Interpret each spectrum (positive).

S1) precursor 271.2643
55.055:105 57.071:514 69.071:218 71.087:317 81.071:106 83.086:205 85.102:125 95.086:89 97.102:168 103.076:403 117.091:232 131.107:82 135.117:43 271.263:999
Ion C17H35O2+, likely [M+H]+ of C17H34O2; structure open. (p = 0.98). Retention time: 3162 s.
Assigned peaks: 55.055: C4H7+; 57.071: C4H9+; 69.071: C5H9+; 71.087: C5H11+; 81.071: C6H9+; 83.086: C6H11+; 85.102: C6H13+; 95.086: C7H11+; 97.102: C7H13+; 103.076: C5H11O2+; 117.091: C6H13O2+; 131.107: C7H15O2+; 135.117: C10H15+; 271.263: precursor
Possible structures for C17H34O2 [M+H]+ (probability): Methyl hexadecanoate, CCCCCCCCCCCCCCCC(=O)OC (38%); other (62%)

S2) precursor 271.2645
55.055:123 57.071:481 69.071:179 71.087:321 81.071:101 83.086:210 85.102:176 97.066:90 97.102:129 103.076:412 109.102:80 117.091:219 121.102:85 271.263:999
Ion C17H35O2+, likely [M+H]+ of C17H34O2; structure open. (p = 0.99). Retention time: 3197 s.
Assigned peaks: 55.055: C4H7+; 57.071: C4H9+; 69.071: C5H9+; 71.087: C5H11+; 81.071: C6H9+; 83.086: C6H11+; 85.102: C6H13+; 97.066: C6H9O+; 97.102: C7H13+; 103.076: C5H11O2+; 109.102: C8H13+; 117.091: C6H13O2+; 121.102: C9H13+; 271.263: precursor
Possible structures for C17H34O2 [M+H]+ (probability): Methyl hexadecanoate, CCCCCCCCCCCCCCCC(=O)OC (38%); other (62%)

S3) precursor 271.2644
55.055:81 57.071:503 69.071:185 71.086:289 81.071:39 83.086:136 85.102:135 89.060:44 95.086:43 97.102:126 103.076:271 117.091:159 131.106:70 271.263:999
Ion C17H35O2+, likely [M+H]+ of C17H34O2; structure open. (p = 0.98). Retention time: 3208 s.
Assigned peaks: 55.055: C4H7+; 57.071: C4H9+; 69.071: C5H9+; 71.086: C5H11+; 81.071: C6H9+; 83.086: C6H11+; 85.102: C6H13+; 95.086: C7H11+; 97.102: C7H13+; 103.076: C5H11O2+; 117.091: C6H13O2+; 131.106: C7H15O2+; 271.263: precursor
Possible structures for C17H34O2 [M+H]+ (probability): Methyl hexadecanoate, CCCCCCCCCCCCCCCC(=O)OC (38%); other (62%)

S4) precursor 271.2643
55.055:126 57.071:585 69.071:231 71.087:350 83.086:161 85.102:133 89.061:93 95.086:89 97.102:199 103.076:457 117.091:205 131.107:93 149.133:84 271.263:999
Ion C17H35O2+, likely [M+H]+ of C17H34O2; structure open. (p = 0.98). Retention time: 3184 s.
Assigned peaks: 55.055: C4H7+; 57.071: C4H9+; 69.071: C5H9+; 71.087: C5H11+; 83.086: C6H11+; 85.102: C6H13+; 95.086: C7H11+; 97.102: C7H13+; 103.076: C5H11O2+; 117.091: C6H13O2+; 131.107: C7H15O2+; 149.133: C11H17+; 271.263: precursor
Possible structures for C17H34O2 [M+H]+ (probability): Methyl hexadecanoate, CCCCCCCCCCCCCCCC(=O)OC (38%); other (62%)

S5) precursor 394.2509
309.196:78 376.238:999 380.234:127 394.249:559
No annotation. Retention time: 3206 s.

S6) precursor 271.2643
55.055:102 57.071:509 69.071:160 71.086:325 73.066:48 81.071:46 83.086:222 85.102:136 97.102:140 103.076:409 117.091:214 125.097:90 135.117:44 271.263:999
Ion C17H35O2+, likely [M+H]+ of C17H34O2; structure open. Likely class: Fatty Acyls. (p = 0.98). Retention time: 3172 s.
Assigned peaks: 55.055: C4H7+; 57.071: C4H9+; 69.071: C5H9+; 71.086: C5H11+; 73.066: C4H9O+; 81.071: C6H9+; 83.086: C6H11+; 85.102: C6H13+; 97.102: C7H13+; 103.076: C5H11O2+; 117.091: C6H13O2+; 125.097: C8H13O+; 271.263: precursor
Possible structures for C17H34O2 [M+H]+ (probability): Methyl hexadecanoate, CCCCCCCCCCCCCCCC(=O)OC (38%); other (62%)

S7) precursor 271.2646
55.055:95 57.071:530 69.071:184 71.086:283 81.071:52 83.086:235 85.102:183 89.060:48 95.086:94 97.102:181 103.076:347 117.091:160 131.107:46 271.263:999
Ion C17H35O2+, likely [M+H]+ of C17H34O2; structure open. Likely class: Fatty Acyls. (p = 0.98). Retention time: 3205 s.
Assigned peaks: 55.055: C4H7+; 57.071: C4H9+; 69.071: C5H9+; 71.086: C5H11+; 81.071: C6H9+; 83.086: C6H11+; 85.102: C6H13+; 95.086: C7H11+; 97.102: C7H13+; 103.076: C5H11O2+; 117.091: C6H13O2+; 131.107: C7H15O2+; 271.263: precursor
Possible structures for C17H34O2 [M+H]+ (probability): Methyl hexadecanoate, CCCCCCCCCCCCCCCC(=O)OC (38%); other (62%)

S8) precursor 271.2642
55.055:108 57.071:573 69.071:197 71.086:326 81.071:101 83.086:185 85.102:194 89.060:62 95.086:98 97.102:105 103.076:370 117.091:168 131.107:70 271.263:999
Ion C17H35O2+, likely [M+H]+ of C17H34O2; structure open. (p = 0.99). Retention time: 3180 s.
Assigned peaks: 55.055: C4H7+; 57.071: C4H9+; 69.071: C5H9+; 71.086: C5H11+; 81.071: C6H9+; 83.086: C6H11+; 85.102: C6H13+; 95.086: C7H11+; 97.102: C7H13+; 103.076: C5H11O2+; 117.091: C6H13O2+; 131.107: C7H15O2+; 271.263: precursor
Possible structures for C17H34O2 [M+H]+ (probability): Methyl hexadecanoate, CCCCCCCCCCCCCCCC(=O)OC (38%); other (62%)

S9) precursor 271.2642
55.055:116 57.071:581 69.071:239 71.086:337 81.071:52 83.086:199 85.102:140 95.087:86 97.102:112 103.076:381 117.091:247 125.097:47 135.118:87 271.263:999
Ion C17H35O2+, likely [M+H]+ of C17H34O2; structure open. Likely class: Fatty Acyls. (p = 0.99). Retention time: 3179 s.
Assigned peaks: 55.055: C4H7+; 57.071: C4H9+; 69.071: C5H9+; 71.086: C5H11+; 81.071: C6H9+; 83.086: C6H11+; 85.102: C6H13+; 95.087: C7H11+; 97.102: C7H13+; 103.076: C5H11O2+; 117.091: C6H13O2+; 125.097: C8H13O+; 135.118: C10H15+; 271.263: precursor
Possible structures for C17H34O2 [M+H]+ (probability): Methyl hexadecanoate, CCCCCCCCCCCCCCCC(=O)OC (38%); other (62%)

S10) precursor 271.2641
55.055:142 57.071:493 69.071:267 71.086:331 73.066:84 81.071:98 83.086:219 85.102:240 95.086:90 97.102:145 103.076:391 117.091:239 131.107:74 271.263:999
Ion C17H35O2+, likely [M+H]+ of C17H34O2; structure open. Likely class: Fatty Acyls. (p = 0.99). Retention time: 3169 s.
Assigned peaks: 55.055: C4H7+; 57.071: C4H9+; 69.071: C5H9+; 71.086: C5H11+; 73.066: C4H9O+; 81.071: C6H9+; 83.086: C6H11+; 85.102: C6H13+; 95.086: C7H11+; 97.102: C7H13+; 103.076: C5H11O2+; 117.091: C6H13O2+; 131.107: C7H15O2+; 271.263: precursor
Possible structures for C17H34O2 [M+H]+ (probability): Methyl hexadecanoate, CCCCCCCCCCCCCCCC(=O)OC (38%); other (62%)

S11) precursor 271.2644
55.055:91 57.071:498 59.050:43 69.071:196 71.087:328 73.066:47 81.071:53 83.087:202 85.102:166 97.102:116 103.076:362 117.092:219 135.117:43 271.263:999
Ion C17H35O2+, likely [M+H]+ of C17H34O2; structure open. (p = 0.99). Retention time: 3193 s.
Assigned peaks: 55.055: C4H7+; 57.071: C4H9+; 59.050: C3H7O+; 69.071: C5H9+; 71.087: C5H11+; 73.066: C4H9O+; 81.071: C6H9+; 83.087: C6H11+; 85.102: C6H13+; 97.102: C7H13+; 103.076: C5H11O2+; 117.092: C6H13O2+; 135.117: C10H15+; 271.263: precursor
Possible structures for C17H34O2 [M+H]+ (probability): Methyl hexadecanoate, CCCCCCCCCCCCCCCC(=O)OC (38%); other (62%)

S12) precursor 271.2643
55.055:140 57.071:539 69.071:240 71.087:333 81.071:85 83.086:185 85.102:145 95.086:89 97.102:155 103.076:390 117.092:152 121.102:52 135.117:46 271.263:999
Ion C17H35O2+, likely [M+H]+ of C17H34O2; structure open. (p = 0.98). Retention time: 3173 s.
Assigned peaks: 55.055: C4H7+; 57.071: C4H9+; 69.071: C5H9+; 71.087: C5H11+; 81.071: C6H9+; 83.086: C6H11+; 85.102: C6H13+; 95.086: C7H11+; 97.102: C7H13+; 103.076: C5H11O2+; 117.092: C6H13O2+; 121.102: C9H13+; 135.117: C10H15+; 271.263: precursor
Possible structures for C17H34O2 [M+H]+ (probability): Methyl hexadecanoate, CCCCCCCCCCCCCCCC(=O)OC (38%); other (62%)

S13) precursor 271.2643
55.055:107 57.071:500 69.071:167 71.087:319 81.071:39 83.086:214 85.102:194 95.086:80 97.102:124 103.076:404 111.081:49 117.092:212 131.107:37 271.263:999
Ion C17H35O2+, likely [M+H]+ of C17H34O2; structure open. (p = 0.98). Retention time: 3175 s.
Assigned peaks: 55.055: C4H7+; 57.071: C4H9+; 69.071: C5H9+; 71.087: C5H11+; 81.071: C6H9+; 83.086: C6H11+; 85.102: C6H13+; 95.086: C7H11+; 97.102: C7H13+; 103.076: C5H11O2+; 111.081: C7H11O+; 117.092: C6H13O2+; 131.107: C7H15O2+; 271.263: precursor
Possible structures for C17H34O2 [M+H]+ (probability): Methyl hexadecanoate, CCCCCCCCCCCCCCCC(=O)OC (38%); other (62%)

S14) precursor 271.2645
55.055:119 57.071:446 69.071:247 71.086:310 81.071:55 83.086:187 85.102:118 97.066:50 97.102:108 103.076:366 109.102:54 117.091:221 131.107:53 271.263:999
Ion C17H35O2+, likely [M+H]+ of C17H34O2; structure open. Likely class: Fatty Acyls. (p = 0.98). Retention time: 3199 s.
Assigned peaks: 55.055: C4H7+; 57.071: C4H9+; 69.071: C5H9+; 71.086: C5H11+; 81.071: C6H9+; 83.086: C6H11+; 85.102: C6H13+; 97.066: C6H9O+; 97.102: C7H13+; 103.076: C5H11O2+; 109.102: C8H13+; 117.091: C6H13O2+; 131.107: C7H15O2+; 271.263: precursor
Possible structures for C17H34O2 [M+H]+ (probability): Methyl hexadecanoate, CCCCCCCCCCCCCCCC(=O)OC (38%); other (62%)

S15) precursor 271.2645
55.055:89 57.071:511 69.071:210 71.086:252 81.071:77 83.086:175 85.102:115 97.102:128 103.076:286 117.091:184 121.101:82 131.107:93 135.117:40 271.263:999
Ion C17H35O2+, likely [M+H]+ of C17H34O2; structure open. (p = 0.98). Retention time: 3196 s.
Assigned peaks: 55.055: C4H7+; 57.071: C4H9+; 69.071: C5H9+; 71.086: C5H11+; 81.071: C6H9+; 83.086: C6H11+; 85.102: C6H13+; 97.102: C7H13+; 103.076: C5H11O2+; 117.091: C6H13O2+; 121.101: C9H13+; 131.107: C7H15O2+; 135.117: C10H15+; 271.263: precursor
Possible structures for C17H34O2 [M+H]+ (probability): Methyl hexadecanoate, CCCCCCCCCCCCCCCC(=O)OC (38%); other (62%)

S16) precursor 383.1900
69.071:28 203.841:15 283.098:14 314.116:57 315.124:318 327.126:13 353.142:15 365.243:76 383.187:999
Unassigned. Retention time: 3179 s.

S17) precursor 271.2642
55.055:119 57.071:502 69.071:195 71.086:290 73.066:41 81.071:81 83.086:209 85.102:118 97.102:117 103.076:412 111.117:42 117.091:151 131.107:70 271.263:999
Ion C17H35O2+, likely [M+H]+ of C17H34O2; structure open. (p = 0.99). Retention time: 3183 s.
Assigned peaks: 55.055: C4H7+; 57.071: C4H9+; 69.071: C5H9+; 71.086: C5H11+; 73.066: C4H9O+; 81.071: C6H9+; 83.086: C6H11+; 85.102: C6H13+; 97.102: C7H13+; 103.076: C5H11O2+; 111.117: C8H15+; 117.091: C6H13O2+; 131.107: C7H15O2+; 271.263: precursor
Possible structures for C17H34O2 [M+H]+ (probability): Methyl hexadecanoate, CCCCCCCCCCCCCCCC(=O)OC (38%); other (62%)

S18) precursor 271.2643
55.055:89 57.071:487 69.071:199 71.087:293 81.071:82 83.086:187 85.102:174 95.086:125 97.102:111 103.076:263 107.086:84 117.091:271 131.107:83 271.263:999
Ion C17H35O2+, likely [M+H]+ of C17H34O2; structure open. (p = 0.99). Retention time: 3159 s.
Assigned peaks: 55.055: C4H7+; 57.071: C4H9+; 69.071: C5H9+; 71.087: C5H11+; 81.071: C6H9+; 83.086: C6H11+; 85.102: C6H13+; 95.086: C7H11+; 97.102: C7H13+; 103.076: C5H11O2+; 107.086: C8H11+; 117.091: C6H13O2+; 131.107: C7H15O2+; 271.263: precursor
Possible structures for C17H34O2 [M+H]+ (probability): Methyl hexadecanoate, CCCCCCCCCCCCCCCC(=O)OC (38%); other (62%)

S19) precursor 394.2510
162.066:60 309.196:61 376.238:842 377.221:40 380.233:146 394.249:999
Not annotated. Retention time: 3199 s.

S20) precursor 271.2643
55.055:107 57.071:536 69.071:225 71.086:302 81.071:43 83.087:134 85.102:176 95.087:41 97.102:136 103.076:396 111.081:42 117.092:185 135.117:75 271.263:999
Ion C17H35O2+, likely [M+H]+ of C17H34O2; structure open. (p = 0.99). Retention time: 3186 s.
Assigned peaks: 55.055: C4H7+; 57.071: C4H9+; 69.071: C5H9+; 71.086: C5H11+; 81.071: C6H9+; 83.087: C6H11+; 85.102: C6H13+; 95.087: C7H11+; 97.102: C7H13+; 103.076: C5H11O2+; 111.081: C7H11O+; 117.092: C6H13O2+; 135.117: C10H15+; 271.263: precursor
Possible structures for C17H34O2 [M+H]+ (probability): Methyl hexadecanoate, CCCCCCCCCCCCCCCC(=O)OC (38%); other (62%)

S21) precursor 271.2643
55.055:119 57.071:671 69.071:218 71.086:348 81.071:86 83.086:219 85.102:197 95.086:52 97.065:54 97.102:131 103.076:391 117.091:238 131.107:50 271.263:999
Ion C17H35O2+, likely [M+H]+ of C17H34O2; structure open. (p = 0.99). Retention time: 3189 s.
Assigned peaks: 55.055: C4H7+; 57.071: C4H9+; 69.071: C5H9+; 71.086: C5H11+; 81.071: C6H9+; 83.086: C6H11+; 85.102: C6H13+; 95.086: C7H11+; 97.065: C6H9O+; 97.102: C7H13+; 103.076: C5H11O2+; 117.091: C6H13O2+; 131.107: C7H15O2+; 271.263: precursor
Possible structures for C17H34O2 [M+H]+ (probability): Methyl hexadecanoate, CCCCCCCCCCCCCCCC(=O)OC (38%); other (62%)

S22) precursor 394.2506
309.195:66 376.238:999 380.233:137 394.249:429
No confident match or formula. Retention time: 3210 s.

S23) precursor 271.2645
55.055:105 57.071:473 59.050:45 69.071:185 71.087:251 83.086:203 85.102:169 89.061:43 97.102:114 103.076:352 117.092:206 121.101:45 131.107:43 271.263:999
Ion C17H35O2+, likely [M+H]+ of C17H34O2; structure open. (p = 0.99). Retention time: 3195 s.
Assigned peaks: 55.055: C4H7+; 57.071: C4H9+; 59.050: C3H7O+; 69.071: C5H9+; 71.087: C5H11+; 83.086: C6H11+; 85.102: C6H13+; 97.102: C7H13+; 103.076: C5H11O2+; 117.092: C6H13O2+; 121.101: C9H13+; 131.107: C7H15O2+; 271.263: precursor
Possible structures for C17H34O2 [M+H]+ (probability): Methyl hexadecanoate, CCCCCCCCCCCCCCCC(=O)OC (38%); other (62%)

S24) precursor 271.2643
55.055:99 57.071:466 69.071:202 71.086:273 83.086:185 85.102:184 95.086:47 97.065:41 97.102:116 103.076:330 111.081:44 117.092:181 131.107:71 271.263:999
Ion C17H35O2+, likely [M+H]+ of C17H34O2; structure open. Likely class: Fatty Acyls. (p = 0.99). Retention time: 3165 s.
Assigned peaks: 55.055: C4H7+; 57.071: C4H9+; 69.071: C5H9+; 71.086: C5H11+; 83.086: C6H11+; 85.102: C6H13+; 95.086: C7H11+; 97.065: C6H9O+; 97.102: C7H13+; 103.076: C5H11O2+; 111.081: C7H11O+; 117.092: C6H13O2+; 131.107: C7H15O2+; 271.263: precursor
Possible structures for C17H34O2 [M+H]+ (probability): Methyl hexadecanoate, CCCCCCCCCCCCCCCC(=O)OC (38%); other (62%)

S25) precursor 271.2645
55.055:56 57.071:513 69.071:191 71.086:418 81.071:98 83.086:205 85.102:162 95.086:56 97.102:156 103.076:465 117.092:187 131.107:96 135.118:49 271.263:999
Ion C17H35O2+, likely [M+H]+ of C17H34O2; structure open. (p = 0.97). Retention time: 3202 s.
Assigned peaks: 55.055: C4H7+; 57.071: C4H9+; 69.071: C5H9+; 71.086: C5H11+; 81.071: C6H9+; 83.086: C6H11+; 85.102: C6H13+; 95.086: C7H11+; 97.102: C7H13+; 103.076: C5H11O2+; 117.092: C6H13O2+; 131.107: C7H15O2+; 135.118: C10H15+; 271.263: precursor
Possible structures for C17H34O2 [M+H]+ (probability): Methyl hexadecanoate, CCCCCCCCCCCCCCCC(=O)OC (38%); other (62%)

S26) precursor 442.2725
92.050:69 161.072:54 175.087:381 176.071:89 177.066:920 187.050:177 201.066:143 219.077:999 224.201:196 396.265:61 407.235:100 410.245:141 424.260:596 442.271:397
Not annotated. Retention time: 3203 s.

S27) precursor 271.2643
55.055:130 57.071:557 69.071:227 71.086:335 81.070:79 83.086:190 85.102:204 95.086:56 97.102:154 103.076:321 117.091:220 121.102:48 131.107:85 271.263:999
Ion C17H35O2+, likely [M+H]+ of C17H34O2; structure open. (p = 0.98). Retention time: 3187 s.
Assigned peaks: 55.055: C4H7+; 57.071: C4H9+; 69.071: C5H9+; 71.086: C5H11+; 81.070: C6H9+; 83.086: C6H11+; 85.102: C6H13+; 95.086: C7H11+; 97.102: C7H13+; 103.076: C5H11O2+; 117.091: C6H13O2+; 121.102: C9H13+; 131.107: C7H15O2+; 271.263: precursor
Possible structures for C17H34O2 [M+H]+ (probability): Methyl hexadecanoate, CCCCCCCCCCCCCCCC(=O)OC (38%); other (62%)

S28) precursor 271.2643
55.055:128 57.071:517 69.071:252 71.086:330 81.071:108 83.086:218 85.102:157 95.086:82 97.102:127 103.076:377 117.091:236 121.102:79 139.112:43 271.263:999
Ion C17H35O2+, likely [M+H]+ of C17H34O2; structure open. (p = 0.99). Retention time: 3163 s.
Assigned peaks: 55.055: C4H7+; 57.071: C4H9+; 69.071: C5H9+; 71.086: C5H11+; 81.071: C6H9+; 83.086: C6H11+; 85.102: C6H13+; 95.086: C7H11+; 97.102: C7H13+; 103.076: C5H11O2+; 117.091: C6H13O2+; 121.102: C9H13+; 139.112: C9H15O+; 271.263: precursor
Possible structures for C17H34O2 [M+H]+ (probability): Methyl hexadecanoate, CCCCCCCCCCCCCCCC(=O)OC (38%); other (62%)

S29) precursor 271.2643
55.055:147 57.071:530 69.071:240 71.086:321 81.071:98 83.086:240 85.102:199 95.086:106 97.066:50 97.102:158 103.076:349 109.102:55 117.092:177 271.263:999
Ion C17H35O2+, likely [M+H]+ of C17H34O2; structure open. (p = 0.98). Retention time: 3158 s.
Assigned peaks: 55.055: C4H7+; 57.071: C4H9+; 69.071: C5H9+; 71.086: C5H11+; 81.071: C6H9+; 83.086: C6H11+; 85.102: C6H13+; 95.086: C7H11+; 97.066: C6H9O+; 97.102: C7H13+; 103.076: C5H11O2+; 109.102: C8H13+; 117.092: C6H13O2+; 271.263: precursor
Possible structures for C17H34O2 [M+H]+ (probability): Methyl hexadecanoate, CCCCCCCCCCCCCCCC(=O)OC (38%); other (62%)

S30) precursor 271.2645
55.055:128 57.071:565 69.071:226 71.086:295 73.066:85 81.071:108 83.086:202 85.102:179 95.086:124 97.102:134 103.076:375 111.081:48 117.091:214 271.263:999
Ion C17H35O2+, likely [M+H]+ of C17H34O2; structure open. (p = 0.99). Retention time: 3203 s.
Assigned peaks: 55.055: C4H7+; 57.071: C4H9+; 69.071: C5H9+; 71.086: C5H11+; 73.066: C4H9O+; 81.071: C6H9+; 83.086: C6H11+; 85.102: C6H13+; 95.086: C7H11+; 97.102: C7H13+; 103.076: C5H11O2+; 111.081: C7H11O+; 117.091: C6H13O2+; 271.263: precursor
Possible structures for C17H34O2 [M+H]+ (probability): Methyl hexadecanoate, CCCCCCCCCCCCCCCC(=O)OC (38%); other (62%)

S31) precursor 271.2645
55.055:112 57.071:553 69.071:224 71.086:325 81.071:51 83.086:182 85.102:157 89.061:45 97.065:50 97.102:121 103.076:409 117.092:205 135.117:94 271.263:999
Ion C17H35O2+, likely [M+H]+ of C17H34O2; structure open. (p = 0.99). Retention time: 3200 s.
Assigned peaks: 55.055: C4H7+; 57.071: C4H9+; 69.071: C5H9+; 71.086: C5H11+; 81.071: C6H9+; 83.086: C6H11+; 85.102: C6H13+; 97.065: C6H9O+; 97.102: C7H13+; 103.076: C5H11O2+; 117.092: C6H13O2+; 135.117: C10H15+; 271.263: precursor
Possible structures for C17H34O2 [M+H]+ (probability): Methyl hexadecanoate, CCCCCCCCCCCCCCCC(=O)OC (38%); other (62%)

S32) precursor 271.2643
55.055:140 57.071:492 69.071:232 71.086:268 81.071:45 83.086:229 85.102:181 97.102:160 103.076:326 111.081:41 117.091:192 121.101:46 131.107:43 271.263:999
Ion C17H35O2+, likely [M+H]+ of C17H34O2; structure open. (p = 0.99). Retention time: 3171 s.
Assigned peaks: 55.055: C4H7+; 57.071: C4H9+; 69.071: C5H9+; 71.086: C5H11+; 81.071: C6H9+; 83.086: C6H11+; 85.102: C6H13+; 97.102: C7H13+; 103.076: C5H11O2+; 111.081: C7H11O+; 117.091: C6H13O2+; 121.101: C9H13+; 131.107: C7H15O2+; 271.263: precursor
Possible structures for C17H34O2 [M+H]+ (probability): Methyl hexadecanoate, CCCCCCCCCCCCCCCC(=O)OC (38%); other (62%)

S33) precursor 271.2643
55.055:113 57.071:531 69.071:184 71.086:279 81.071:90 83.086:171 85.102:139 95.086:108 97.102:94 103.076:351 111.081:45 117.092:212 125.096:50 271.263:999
Ion C17H35O2+, likely [M+H]+ of C17H34O2; structure open. (p = 0.99). Retention time: 3178 s.
Assigned peaks: 55.055: C4H7+; 57.071: C4H9+; 69.071: C5H9+; 71.086: C5H11+; 81.071: C6H9+; 83.086: C6H11+; 85.102: C6H13+; 95.086: C7H11+; 97.102: C7H13+; 103.076: C5H11O2+; 111.081: C7H11O+; 117.092: C6H13O2+; 125.096: C8H13O+; 271.263: precursor
Possible structures for C17H34O2 [M+H]+ (probability): Methyl hexadecanoate, CCCCCCCCCCCCCCCC(=O)OC (38%); other (62%)

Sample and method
Sample origin: Streptomyces coelicolor
Instrument: Diones UltiMate 3000
Preparation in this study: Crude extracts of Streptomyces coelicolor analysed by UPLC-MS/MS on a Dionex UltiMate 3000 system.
Data set: Streptomyces data August 2019
MassIVE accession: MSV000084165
